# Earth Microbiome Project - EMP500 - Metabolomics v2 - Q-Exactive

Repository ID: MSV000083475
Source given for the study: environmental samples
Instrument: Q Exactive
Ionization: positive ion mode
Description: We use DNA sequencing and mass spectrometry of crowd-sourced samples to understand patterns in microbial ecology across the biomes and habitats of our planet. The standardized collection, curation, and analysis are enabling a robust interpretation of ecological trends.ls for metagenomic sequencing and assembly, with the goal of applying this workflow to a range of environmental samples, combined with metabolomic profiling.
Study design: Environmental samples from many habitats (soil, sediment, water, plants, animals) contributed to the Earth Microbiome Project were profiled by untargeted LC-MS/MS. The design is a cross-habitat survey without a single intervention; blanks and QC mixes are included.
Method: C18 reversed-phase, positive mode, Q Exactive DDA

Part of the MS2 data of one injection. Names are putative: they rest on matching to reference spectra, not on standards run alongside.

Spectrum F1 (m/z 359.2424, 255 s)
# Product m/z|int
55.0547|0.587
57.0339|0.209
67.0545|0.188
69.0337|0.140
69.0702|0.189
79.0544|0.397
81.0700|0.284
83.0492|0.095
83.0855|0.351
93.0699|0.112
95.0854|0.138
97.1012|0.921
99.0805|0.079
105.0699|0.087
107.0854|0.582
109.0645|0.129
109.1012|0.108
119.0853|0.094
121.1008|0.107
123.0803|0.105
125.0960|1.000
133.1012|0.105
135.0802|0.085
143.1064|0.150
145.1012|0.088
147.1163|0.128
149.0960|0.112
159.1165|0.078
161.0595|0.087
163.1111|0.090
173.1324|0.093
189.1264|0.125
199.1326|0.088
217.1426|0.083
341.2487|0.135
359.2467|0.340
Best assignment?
Composition C19H35O6+; not identified further. This ion alone may not settle the call.
Fragment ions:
359.2467 precursor
217.1426 C11H21O4+ loss of C8H14O2
199.1326 C11H19O3+ loss of C8H16O3
189.1264 C13H17O+ loss of C6H18O5
173.1324 C13H17+ loss of C6H18O6
163.1111 C11H15O+ loss of C8H20O5
161.0595 C10H9O2+ loss of C9H26O4
159.1165 C12H15+
149.0960 C10H13O+
147.1163 C11H15+
145.1012 C11H13+
143.1064 C8H15O2+
135.0802 C9H11O+
133.1012 C10H13+
125.0960 C8H13O+
123.0803 C8H11O+
121.1008 C9H13+
119.0853 C9H11+
109.1012 C8H13+
109.0645 C7H9O+
107.0854 C8H11+
105.0699 C8H9+
99.0805 C6H11O+
97.1012 C7H13+
95.0854 C7H11+
93.0699 C7H9+
83.0855 C6H11+
83.0492 C5H7O+
81.0700 C6H9+
79.0544 C6H7+
69.0702 C5H9+
69.0337 C4H5O+
67.0545 C5H7+
57.0339 C3H5O+
55.0547 C4H7+

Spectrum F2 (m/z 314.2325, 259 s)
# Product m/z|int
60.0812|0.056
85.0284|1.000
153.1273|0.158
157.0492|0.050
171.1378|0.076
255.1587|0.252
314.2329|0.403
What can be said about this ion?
Composition C17H32NO4+; not identified further. Class: Fatty Acyls.
Fragment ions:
314.2329 precursor
255.1587 C14H23O4+ loss of C3H9N
171.1378 C10H19O2+ loss of C7H13NO2
157.0492 C7H9O4+ loss of C10H23N
153.1273 C10H17O+ loss of C7H15NO3
85.0284 C4H5O2+
60.0812 C3H10N+

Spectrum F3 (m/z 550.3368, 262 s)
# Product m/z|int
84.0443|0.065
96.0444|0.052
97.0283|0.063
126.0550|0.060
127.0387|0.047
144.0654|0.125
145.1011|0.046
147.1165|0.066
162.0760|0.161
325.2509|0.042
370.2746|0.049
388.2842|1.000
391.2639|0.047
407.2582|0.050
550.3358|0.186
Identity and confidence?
Precursor ion composition C30H48NO8+; no structure assigned.
Fragment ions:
550.3358 precursor
407.2582 C27H35O3+ loss of C3H13NO5
391.2639 C27H35O2+ loss of C3H13NO6
388.2842 C24H38NO3+ loss of C6H10O5
370.2746 C24H36NO2+ loss of C6H12O6
162.0760 C6H12NO4+
147.1165 C11H15+
145.1011 C11H13+
144.0654 C6H10NO3+
127.0387 C6H7O3+
126.0550 C6H8NO2+
97.0283 C5H5O2+
96.0444 C5H6NO+
84.0443 C4H6NO+

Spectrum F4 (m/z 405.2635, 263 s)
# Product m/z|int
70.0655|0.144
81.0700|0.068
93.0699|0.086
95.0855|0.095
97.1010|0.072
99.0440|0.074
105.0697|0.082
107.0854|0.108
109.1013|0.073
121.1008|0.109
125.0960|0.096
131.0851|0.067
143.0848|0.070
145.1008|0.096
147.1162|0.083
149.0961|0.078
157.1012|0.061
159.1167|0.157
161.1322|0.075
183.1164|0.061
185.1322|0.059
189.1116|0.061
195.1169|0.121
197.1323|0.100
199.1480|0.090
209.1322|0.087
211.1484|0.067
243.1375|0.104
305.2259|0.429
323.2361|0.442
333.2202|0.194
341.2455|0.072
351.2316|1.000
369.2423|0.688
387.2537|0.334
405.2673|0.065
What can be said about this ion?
Level 2: 3a-7,12-diketo-cholanic-acid | C24H36O5 | [M+H]+ | O=C1CC2CC(O)CCC2(C)C2CC(=O)C3(C)C(C(C)CCC(=O)O)CCC3C12. Class: Steroids and steroid derivatives.
Fragment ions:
405.2673 precursor
387.2537 C24H35O4+ loss of H2O
369.2423 C24H33O3+ loss of 2 H2O
351.2316 C24H31O2+ loss of 3 H2O
323.2361 C23H31O+ loss of CH6O4
305.2259 C23H29+ loss of CH8O5
243.1375 C16H19O2+ loss of C8H18O3
211.1484 C16H19+ loss of C8H18O5
209.1322 C16H17+ loss of C8H20O5
199.1480 C15H19+
197.1323 C15H17+
195.1169 C15H15+
185.1322 C14H17+
183.1164 C14H15+
161.1322 C12H17+
159.1167 C12H15+
157.1012 C12H13+
149.0961 C10H13O+
147.1162 C11H15+
145.1008 C11H13+
143.0848 C11H11+
131.0851 C10H11+
121.1008 C9H13+
109.1013 C8H13+
107.0854 C8H11+
105.0697 C8H9+
95.0855 C7H11+
93.0699 C7H9+

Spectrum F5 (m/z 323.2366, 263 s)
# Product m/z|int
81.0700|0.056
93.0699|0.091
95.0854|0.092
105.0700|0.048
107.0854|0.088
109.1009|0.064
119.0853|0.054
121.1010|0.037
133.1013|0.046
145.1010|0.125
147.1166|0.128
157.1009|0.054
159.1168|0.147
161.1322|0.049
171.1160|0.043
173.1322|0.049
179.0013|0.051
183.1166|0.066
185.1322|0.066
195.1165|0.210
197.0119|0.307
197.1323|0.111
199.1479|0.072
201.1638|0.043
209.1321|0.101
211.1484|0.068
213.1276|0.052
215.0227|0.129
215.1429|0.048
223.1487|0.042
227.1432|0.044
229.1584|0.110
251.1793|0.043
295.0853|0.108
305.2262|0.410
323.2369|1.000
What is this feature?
Composition C23H31O+; not identified further.
Fragment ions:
323.2369 precursor
305.2262 C23H29+ loss of H2O
251.1793 C19H23+ loss of C4H8O
229.1584 C16H21O+ loss of C7H10
227.1432 C16H19O+ loss of C7H12
223.1487 C17H19+ loss of C6H12O
215.1429 C15H19O+ loss of C8H12
213.1276 C15H17O+ loss of C8H14
211.1484 C16H19+ loss of C7H12O
209.1321 C16H17+ loss of C7H14O
201.1638 C15H21+ loss of C8H10O
199.1479 C15H19+ loss of C8H12O
197.1323 C15H17+ loss of C8H14O
195.1165 C15H15+ loss of C8H16O
185.1322 C14H17+ loss of C9H14O
183.1166 C14H15+ loss of C9H16O
173.1322 C13H17+ loss of C10H14O
171.1160 C13H15+ loss of C10H16O
161.1322 C12H17+ loss of C11H14O
159.1168 C12H15+ loss of C11H16O
157.1009 C12H13+ loss of C11H18O
147.1166 C11H15+ loss of C12H16O
145.1010 C11H13+ loss of C12H18O
133.1013 C10H13+ loss of C13H18O
121.1010 C9H13+
119.0853 C9H11+
109.1009 C8H13+
107.0854 C8H11+
105.0700 C8H9+
95.0854 C7H11+
93.0699 C7H9+
81.0700 C6H9+
Chance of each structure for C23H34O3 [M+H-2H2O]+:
CC12CCC(O)CC1CCC1C2CCC23CC4COC4C(=O)C2CCC13: 0.11
CC12CCCCC1CC(=O)C1C2CCC23CC(CCC(=O)O)C2CCC13: 0.03
none of these: 0.86

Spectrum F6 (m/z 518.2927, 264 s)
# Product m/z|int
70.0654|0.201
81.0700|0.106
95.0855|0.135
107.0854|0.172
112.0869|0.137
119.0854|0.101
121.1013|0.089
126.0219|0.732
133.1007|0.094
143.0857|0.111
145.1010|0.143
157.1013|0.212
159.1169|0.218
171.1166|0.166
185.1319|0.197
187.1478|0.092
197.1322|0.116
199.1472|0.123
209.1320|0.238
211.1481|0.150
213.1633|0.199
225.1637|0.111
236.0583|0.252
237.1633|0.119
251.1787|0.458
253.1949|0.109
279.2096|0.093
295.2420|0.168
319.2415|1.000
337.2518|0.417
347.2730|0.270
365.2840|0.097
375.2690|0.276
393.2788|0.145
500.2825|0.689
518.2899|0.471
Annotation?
Ion formula probably C29H44NO5S+.
Fragment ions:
518.2899 precursor
500.2825 C29H42NO4S+ loss of H2O
393.2788 C27H37O2+ loss of C2H7NO3S
375.2690 C27H35O+ loss of C2H9NO4S
365.2840 C26H37O+ loss of C3H7NO4S
347.2730 C26H35+ loss of C3H9NO5S
337.2518 C24H33O+ loss of C5H11NO4S
319.2415 C24H31+ loss of C5H13NO5S
295.2420 C22H31+
279.2096 C21H27+
253.1949 C19H25+
251.1787 C19H23+
237.1633 C18H21+
236.0583 C8H14NO5S+
225.1637 C17H21+
213.1633 C16H21+
211.1481 C16H19+
209.1320 C16H17+
199.1472 C15H19+
197.1322 C15H17+
187.1478 C14H19+
185.1319 C14H17+
171.1166 C13H15+
159.1169 C12H15+
157.1013 C12H13+
145.1010 C11H13+
143.0857 C11H11+
133.1007 C10H13+
126.0219 C2H8NO3S+
121.1013 C9H13+
119.0854 C9H11+
107.0854 C8H11+
95.0855 C7H11+
81.0700 C6H9+
70.0654 C4H8N+

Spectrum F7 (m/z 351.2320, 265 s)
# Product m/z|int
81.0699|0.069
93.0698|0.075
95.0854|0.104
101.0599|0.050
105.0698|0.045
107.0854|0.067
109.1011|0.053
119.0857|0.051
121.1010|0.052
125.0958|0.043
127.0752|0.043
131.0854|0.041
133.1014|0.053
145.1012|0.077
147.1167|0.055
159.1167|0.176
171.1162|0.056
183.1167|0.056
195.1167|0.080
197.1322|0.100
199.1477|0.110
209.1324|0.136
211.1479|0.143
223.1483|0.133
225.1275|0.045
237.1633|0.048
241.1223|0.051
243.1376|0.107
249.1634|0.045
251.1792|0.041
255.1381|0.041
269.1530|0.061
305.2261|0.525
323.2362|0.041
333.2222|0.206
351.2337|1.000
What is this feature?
Composition C24H31O2+; not identified further. Class: Steroids and steroid derivatives. May be an in-source fragment. Possibly an in-source product of F4.
Fragment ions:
351.2337 precursor
333.2222 C24H29O+ loss of H2O
323.2362 C23H31O+ loss of CO
305.2261 C23H29+ loss of CH2O2
269.1530 C18H21O2+ loss of C6H10
255.1381 C17H19O2+ loss of C7H12
251.1792 C19H23+ loss of C5H8O2
249.1634 C19H21+ loss of C5H10O2
243.1376 C16H19O2+ loss of C8H12
241.1223 C16H17O2+ loss of C8H14
237.1633 C18H21+ loss of C6H10O2
225.1275 C16H17O+ loss of C8H14O
223.1483 C17H19+ loss of C7H12O2
211.1479 C16H19+ loss of C8H12O2
209.1324 C16H17+ loss of C8H14O2
199.1477 C15H19+ loss of C9H12O2
197.1322 C15H17+ loss of C9H14O2
195.1167 C15H15+ loss of C9H16O2
183.1167 C14H15+ loss of C10H16O2
171.1162 C13H15+ loss of C11H16O2
159.1167 C12H15+ loss of C12H16O2
147.1167 C11H15+
145.1012 C11H13+
133.1014 C10H13+
131.0854 C10H11+
127.0752 C7H11O2+
125.0958 C8H13O+
121.1010 C9H13+
119.0857 C9H11+
109.1011 C8H13+
107.0854 C8H11+
105.0698 C8H9+
101.0599 C5H9O2+
95.0854 C7H11+
93.0698 C7H9+
81.0699 C6H9+

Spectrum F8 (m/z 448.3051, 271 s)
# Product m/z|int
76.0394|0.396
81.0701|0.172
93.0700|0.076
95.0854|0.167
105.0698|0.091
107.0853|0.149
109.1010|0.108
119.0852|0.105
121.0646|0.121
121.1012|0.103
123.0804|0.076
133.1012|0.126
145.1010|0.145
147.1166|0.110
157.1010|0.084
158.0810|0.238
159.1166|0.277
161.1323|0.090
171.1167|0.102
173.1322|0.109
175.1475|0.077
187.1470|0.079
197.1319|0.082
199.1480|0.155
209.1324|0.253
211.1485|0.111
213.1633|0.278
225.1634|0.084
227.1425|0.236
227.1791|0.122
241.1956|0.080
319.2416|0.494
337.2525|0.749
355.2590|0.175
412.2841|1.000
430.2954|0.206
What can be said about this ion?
[M+H-H2O]+, C26H43NO6, CC(CCC(=O)NCC(=O)O)C1CCC2C3C(O)CC4CC(O)CCC4(C)C3CC(O)C12C, glycocholic acid [level 2]. Belongs to Lipids and lipid-like molecules > Steroids and steroid derivatives.
Fragment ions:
430.2954 C26H40NO4+ loss of H2O
412.2841 C26H38NO3+ loss of 2 H2O
337.2525 C24H33O+ loss of C2H9NO4
319.2416 C24H31+ loss of C2H11NO5
241.1956 C18H25+
227.1791 C17H23+
227.1425 C16H19O+
225.1634 C17H21+
213.1633 C16H21+
211.1485 C16H19+
209.1324 C16H17+
199.1480 C15H19+
197.1319 C15H17+
173.1322 C13H17+
171.1167 C13H15+
161.1323 C12H17+
159.1166 C12H15+
158.0810 C7H12NO3+ (piece *C(C)CCC(=O)NCC(=O)O)
157.1010 C12H13+
147.1166 C11H15+
145.1010 C11H13+
133.1012 C10H13+
121.1012 C9H13+
119.0852 C9H11+
109.1010 C8H13+
107.0853 C8H11+
105.0698 C8H9+
95.0854 C7H11+
93.0700 C7H9+
81.0701 C6H9+
76.0394 C2H6NO2+

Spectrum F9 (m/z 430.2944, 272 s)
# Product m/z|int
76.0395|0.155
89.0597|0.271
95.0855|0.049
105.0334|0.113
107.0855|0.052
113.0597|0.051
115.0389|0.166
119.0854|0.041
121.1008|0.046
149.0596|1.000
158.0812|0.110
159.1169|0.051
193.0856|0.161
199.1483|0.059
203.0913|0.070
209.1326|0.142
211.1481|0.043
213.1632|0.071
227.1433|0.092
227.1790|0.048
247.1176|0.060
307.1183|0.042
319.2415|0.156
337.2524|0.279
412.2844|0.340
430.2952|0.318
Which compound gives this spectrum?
Composition C26H40NO4+; not identified further.
Fragment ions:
430.2952 precursor
412.2844 C26H38NO3+ loss of H2O
337.2524 C24H33O+ loss of C2H7NO3
319.2415 C24H31+ loss of C2H9NO4
227.1790 C17H23+
227.1433 C16H19O+
213.1632 C16H21+
211.1481 C16H19+
209.1326 C16H17+
199.1483 C15H19+
193.0856 C11H13O3+
159.1169 C12H15+
158.0812 C7H12NO3+
149.0596 C9H9O2+
121.1008 C9H13+
119.0854 C9H11+
115.0389 C5H7O3+
113.0597 C6H9O2+
107.0855 C8H11+
105.0334 C7H5O+
95.0855 C7H11+
76.0395 C2H6NO2+

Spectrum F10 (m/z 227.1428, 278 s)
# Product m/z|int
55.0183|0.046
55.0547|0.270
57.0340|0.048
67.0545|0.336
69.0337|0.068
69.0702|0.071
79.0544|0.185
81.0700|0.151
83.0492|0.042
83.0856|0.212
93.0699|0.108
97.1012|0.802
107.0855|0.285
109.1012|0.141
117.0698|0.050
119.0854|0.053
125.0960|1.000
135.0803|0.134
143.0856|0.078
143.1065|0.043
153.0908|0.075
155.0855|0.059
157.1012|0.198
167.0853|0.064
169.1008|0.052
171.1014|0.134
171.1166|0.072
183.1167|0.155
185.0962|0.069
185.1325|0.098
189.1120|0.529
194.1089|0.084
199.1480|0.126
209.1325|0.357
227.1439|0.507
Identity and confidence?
Composition C16H19O+; not identified further.
Fragment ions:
227.1439 precursor
209.1325 C16H17+ loss of H2O
199.1480 C15H19+ loss of CO
185.1325 C14H17+ loss of C2H2O
185.0962 C13H13O+ loss of C3H6
183.1167 C14H15+ loss of C2H4O
171.1166 C13H15+ loss of C3H4O
169.1008 C13H13+ loss of C3H6O
167.0853 C13H11+ loss of C3H8O
157.1012 C12H13+ loss of C4H6O
155.0855 C12H11+ loss of C4H8O
143.0856 C11H11+ loss of C5H8O
135.0803 C9H11O+ loss of C7H8
125.0960 C8H13O+ loss of C8H6
119.0854 C9H11+ loss of C7H8O
117.0698 C9H9+ loss of C7H10O
109.1012 C8H13+ loss of C8H6O
107.0855 C8H11+ loss of C8H8O
97.1012 C7H13+ loss of C9H6O
93.0699 C7H9+ loss of C9H10O
83.0856 C6H11+ loss of C10H8O
83.0492 C5H7O+ loss of C11H12
81.0700 C6H9+ loss of C10H10O
79.0544 C6H7+ loss of C10H12O
69.0702 C5H9+ loss of C11H10O
69.0337 C4H5O+ loss of C12H14
67.0545 C5H7+ loss of C11H12O
57.0340 C3H5O+ loss of C13H14
55.0547 C4H7+ loss of C12H12O
55.0183 C3H3O+ loss of C13H16

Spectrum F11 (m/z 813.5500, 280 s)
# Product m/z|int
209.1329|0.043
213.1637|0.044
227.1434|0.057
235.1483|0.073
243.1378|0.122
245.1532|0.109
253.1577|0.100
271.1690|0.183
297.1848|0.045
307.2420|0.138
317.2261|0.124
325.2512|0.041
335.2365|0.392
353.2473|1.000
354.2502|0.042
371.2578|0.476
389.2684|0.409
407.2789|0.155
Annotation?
Composition C48H77O10+; not identified further. Class: Steroids and steroid derivatives.
Fragment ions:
407.2789 C24H39O5+
389.2684 C24H37O4+
371.2578 C24H35O3+
353.2473 C24H33O2+
335.2365 C24H31O+
317.2261 C24H29+
307.2420 C23H31+
297.1848 C20H25O2+
271.1690 C18H23O2+
253.1577 C18H21O+
245.1532 C16H21O2+
243.1378 C16H19O2+
235.1483 C18H19+
227.1434 C16H19O+
213.1637 C16H21+
209.1329 C16H17+

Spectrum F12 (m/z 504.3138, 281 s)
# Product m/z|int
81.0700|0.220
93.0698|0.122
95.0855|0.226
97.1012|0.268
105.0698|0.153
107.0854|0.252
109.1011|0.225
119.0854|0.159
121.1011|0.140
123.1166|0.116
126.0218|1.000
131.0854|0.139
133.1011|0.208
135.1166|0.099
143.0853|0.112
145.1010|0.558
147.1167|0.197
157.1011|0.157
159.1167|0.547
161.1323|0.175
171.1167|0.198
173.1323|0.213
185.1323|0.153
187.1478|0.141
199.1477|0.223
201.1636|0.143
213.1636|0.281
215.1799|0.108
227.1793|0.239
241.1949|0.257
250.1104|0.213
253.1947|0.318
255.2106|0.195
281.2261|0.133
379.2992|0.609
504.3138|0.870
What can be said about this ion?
Formula only (level 4): ion C29H46NO4S+; adduct uncertain.
Fragment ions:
504.3138 precursor
379.2992 C27H39O+ loss of C2H7NO3S
281.2261 C21H29+
255.2106 C19H27+
253.1947 C19H25+
250.1104 C10H20NO4S+
241.1949 C18H25+
227.1793 C17H23+
215.1799 C16H23+
213.1636 C16H21+
201.1636 C15H21+
199.1477 C15H19+
187.1478 C14H19+
185.1323 C14H17+
173.1323 C13H17+
171.1167 C13H15+
161.1323 C12H17+
159.1167 C12H15+
157.1011 C12H13+
147.1167 C11H15+
145.1010 C11H13+
143.0853 C11H11+
135.1166 C10H15+
133.1011 C10H13+
131.0854 C10H11+
126.0218 C2H8NO3S+
123.1166 C9H15+
121.1011 C9H13+
119.0854 C9H11+
109.1011 C8H13+
107.0854 C8H11+
105.0698 C8H9+
97.1012 C7H13+
95.0855 C7H11+
93.0698 C7H9+
81.0700 C6H9+

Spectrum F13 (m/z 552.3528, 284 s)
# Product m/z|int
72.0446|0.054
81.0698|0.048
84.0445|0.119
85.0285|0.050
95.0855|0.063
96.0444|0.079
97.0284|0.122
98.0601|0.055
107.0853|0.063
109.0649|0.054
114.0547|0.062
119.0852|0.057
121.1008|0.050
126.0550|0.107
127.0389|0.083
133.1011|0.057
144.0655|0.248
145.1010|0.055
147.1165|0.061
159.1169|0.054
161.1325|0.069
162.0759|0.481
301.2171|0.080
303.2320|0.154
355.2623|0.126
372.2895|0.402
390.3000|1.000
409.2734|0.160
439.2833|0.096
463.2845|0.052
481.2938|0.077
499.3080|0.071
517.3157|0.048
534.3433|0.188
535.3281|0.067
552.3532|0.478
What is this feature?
Composition C30H50NO8+; not identified further.
Fragment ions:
552.3532 precursor
535.3281 C30H47O8+ loss of NH3
534.3433 C30H48NO7+ loss of H2O
517.3157 C30H45O7+ loss of H2O + NH3
481.2938 C30H41O5+ loss of H9NO3
463.2845 C30H39O4+ loss of H11NO4
439.2833 C28H39O4+ loss of C2H11NO4
409.2734 C27H37O3+ loss of C3H13NO5
390.3000 C24H40NO3+ loss of C6H10O5
372.2895 C24H38NO2+ loss of C6H12O6
355.2623 C24H35O2+ loss of C6H15NO6
303.2320 C20H31O2+
301.2171 C20H29O2+
162.0759 C6H12NO4+
161.1325 C12H17+
159.1169 C12H15+
147.1165 C11H15+
145.1010 C11H13+
144.0655 C6H10NO3+
133.1011 C10H13+
127.0389 C6H7O3+
126.0550 C6H8NO2+
121.1008 C9H13+
119.0852 C9H11+
114.0547 C5H8NO2+
109.0649 C7H9O+
107.0853 C8H11+
98.0601 C5H8NO+
97.0284 C5H5O2+
96.0444 C5H6NO+
95.0855 C7H11+
85.0285 C4H5O2+
84.0445 C4H6NO+
81.0698 C6H9+
72.0446 C3H6NO+

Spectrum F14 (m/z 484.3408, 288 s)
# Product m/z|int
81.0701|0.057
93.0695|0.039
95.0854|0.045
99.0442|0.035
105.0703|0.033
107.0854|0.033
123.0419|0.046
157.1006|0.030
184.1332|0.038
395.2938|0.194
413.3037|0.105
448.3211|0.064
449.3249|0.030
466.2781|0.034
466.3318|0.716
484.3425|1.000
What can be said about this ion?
Ion formula probably C30H46NO4+.
Fragment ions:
484.3425 precursor
466.3318 C30H44NO3+ loss of H2O
448.3211 C30H42NO2+ loss of 2 H2O
413.3037 C27H41O3+ loss of C3H5NO
395.2938 C27H39O2+ loss of C3H7NO2
184.1332 C10H18NO2+
157.1006 C12H13+
107.0854 C8H11+
105.0703 C8H9+
99.0442 C5H7O2+
95.0854 C7H11+
93.0695 C7H9+
81.0701 C6H9+

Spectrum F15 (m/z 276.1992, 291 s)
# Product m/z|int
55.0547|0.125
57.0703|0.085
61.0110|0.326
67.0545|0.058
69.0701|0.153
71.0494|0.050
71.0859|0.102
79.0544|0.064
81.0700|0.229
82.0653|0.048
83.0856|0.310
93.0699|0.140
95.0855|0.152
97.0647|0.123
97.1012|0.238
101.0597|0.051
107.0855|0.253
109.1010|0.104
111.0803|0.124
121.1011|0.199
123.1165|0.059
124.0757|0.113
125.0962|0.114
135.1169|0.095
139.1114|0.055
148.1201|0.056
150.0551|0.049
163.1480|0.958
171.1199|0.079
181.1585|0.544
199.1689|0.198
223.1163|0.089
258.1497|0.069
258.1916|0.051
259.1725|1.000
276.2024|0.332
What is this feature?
C14H30NO2S+ fits the precursor and fragments; [M+H]+ of C14H29NO2S. Structure not assigned.
Fragment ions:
276.2024 precursor
259.1725 C14H27O2S+ loss of NH3
199.1689 C12H23O2+ loss of C2H7NS
181.1585 C12H21O+ loss of C2H9NOS
171.1199 C10H19S+ loss of C4H11NO2
163.1480 C12H19+ loss of C2H11NO2S
139.1114 C9H15O+ loss of C5H15NOS
135.1169 C10H15+ loss of C4H15NO2S
125.0962 C8H13O+ loss of C6H17NOS
124.0757 C7H10NO+ loss of C7H20OS
123.1165 C9H15+ loss of C5H15NO2S
121.1011 C9H13+ loss of C5H17NO2S
111.0803 C7H11O+ loss of C7H19NOS
109.1010 C8H13+ loss of C6H17NO2S
107.0855 C8H11+ loss of C6H19NO2S
101.0597 C5H9O2+ loss of C9H21NS
97.1012 C7H13+ loss of C7H17NO2S
97.0647 C6H9O+ loss of C8H21NOS
95.0855 C7H11+ loss of C7H19NO2S
93.0699 C7H9+ loss of C7H21NO2S
83.0856 C6H11+ loss of C8H19NO2S
82.0653 C5H8N+ loss of C9H22O2S
81.0700 C6H9+ loss of C8H21NO2S
79.0544 C6H7+ loss of C8H23NO2S
71.0859 C5H11+
71.0494 C4H7O+
69.0701 C5H9+
67.0545 C5H7+
61.0110 C2H5S+
57.0703 C4H9+
55.0547 C4H7+

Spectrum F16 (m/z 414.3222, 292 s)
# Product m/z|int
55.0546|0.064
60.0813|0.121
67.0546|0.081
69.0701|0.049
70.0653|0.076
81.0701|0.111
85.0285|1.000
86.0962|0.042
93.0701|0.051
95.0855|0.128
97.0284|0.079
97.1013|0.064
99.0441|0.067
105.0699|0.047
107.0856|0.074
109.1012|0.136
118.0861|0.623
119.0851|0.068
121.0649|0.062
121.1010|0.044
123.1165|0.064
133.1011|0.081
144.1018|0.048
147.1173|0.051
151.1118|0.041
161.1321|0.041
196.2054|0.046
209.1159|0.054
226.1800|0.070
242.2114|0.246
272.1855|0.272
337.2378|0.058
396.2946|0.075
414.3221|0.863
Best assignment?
Level 3: CAR 16:1;O | C23H43NO5 | [M+H]+. The places of the oxygens and of any double bond are not determined.
Fragment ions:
414.3221 precursor
337.2378 C20H33O4+ loss of C3H11NO
272.1855 C14H26NO4+ loss of C9H18O
242.2114 C14H28NO2+ loss of C9H16O3
226.1800 C13H24NO2+ loss of C10H20O3
196.2054 C13H26N+
161.1321 C12H17+
151.1118 C10H15O+
147.1173 C11H15+
144.1018 C7H14NO2+
133.1011 C10H13+
123.1165 C9H15+
121.1010 C9H13+
121.0649 C8H9O+
119.0851 C9H11+
118.0861 C5H12NO2+
109.1012 C8H13+
107.0856 C8H11+
105.0699 C8H9+
99.0441 C5H7O2+
97.1013 C7H13+
97.0284 C5H5O2+
95.0855 C7H11+
93.0701 C7H9+
86.0962 C5H12N+
85.0285 C4H5O2+
81.0701 C6H9+
70.0653 C4H8N+
69.0701 C5H9+
67.0546 C5H7+
60.0813 C3H10N+
55.0546 C4H7+

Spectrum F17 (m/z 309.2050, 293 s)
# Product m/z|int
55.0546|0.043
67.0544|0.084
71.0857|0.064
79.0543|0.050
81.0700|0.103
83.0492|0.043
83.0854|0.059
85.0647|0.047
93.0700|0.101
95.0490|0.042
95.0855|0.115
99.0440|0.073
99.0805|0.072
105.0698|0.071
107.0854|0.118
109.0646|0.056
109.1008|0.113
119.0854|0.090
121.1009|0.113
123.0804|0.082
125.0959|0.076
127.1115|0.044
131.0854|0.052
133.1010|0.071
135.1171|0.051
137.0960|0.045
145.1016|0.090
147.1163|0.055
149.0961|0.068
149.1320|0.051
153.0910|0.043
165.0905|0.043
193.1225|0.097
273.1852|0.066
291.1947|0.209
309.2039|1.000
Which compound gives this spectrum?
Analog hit: FA 18:3;O2 | [M+H-H2O]+ | delta +15.9949 | +O. That gives C18H29O4+. Reads as an extra oxygen (hydroxylated or oxidized form). The link is tentative.
Fragment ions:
309.2039 precursor
291.1947 C18H27O3+ loss of H2O
193.1225 C12H17O2+ loss of C6H12O2
165.0905 C10H13O2+ loss of C8H16O2
153.0910 C9H13O2+ loss of C9H16O2
149.0961 C10H13O+ loss of C8H16O3
147.1163 C11H15+ loss of C7H14O4
145.1016 C11H13+ loss of C7H16O4
137.0960 C9H13O+ loss of C9H16O3
135.1171 C10H15+ loss of C8H14O4
133.1010 C10H13+ loss of C8H16O4
131.0854 C10H11+ loss of C8H18O4
125.0959 C8H13O+ loss of C10H16O3
123.0804 C8H11O+ loss of C10H18O3
121.1009 C9H13+ loss of C9H16O4
119.0854 C9H11+ loss of C9H18O4
109.1008 C8H13+
109.0646 C7H9O+
107.0854 C8H11+
105.0698 C8H9+
99.0805 C6H11O+
99.0440 C5H7O2+
95.0855 C7H11+
95.0490 C6H7O+
93.0700 C7H9+
85.0647 C5H9O+
83.0854 C6H11+
83.0492 C5H7O+
81.0700 C6H9+
79.0543 C6H7+
67.0544 C5H7+
55.0546 C4H7+

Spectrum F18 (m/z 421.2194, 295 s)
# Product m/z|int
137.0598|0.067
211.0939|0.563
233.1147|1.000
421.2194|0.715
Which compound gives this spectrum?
C21H34NaO7+; most likely C21H34O7 as [M+Na]+. No structure assigned.
Fragment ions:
421.2194 precursor
233.1147 C12H18NaO3+ loss of C9H16O4
211.0939 C9H16NaO4+
137.0598 C8H9O2+
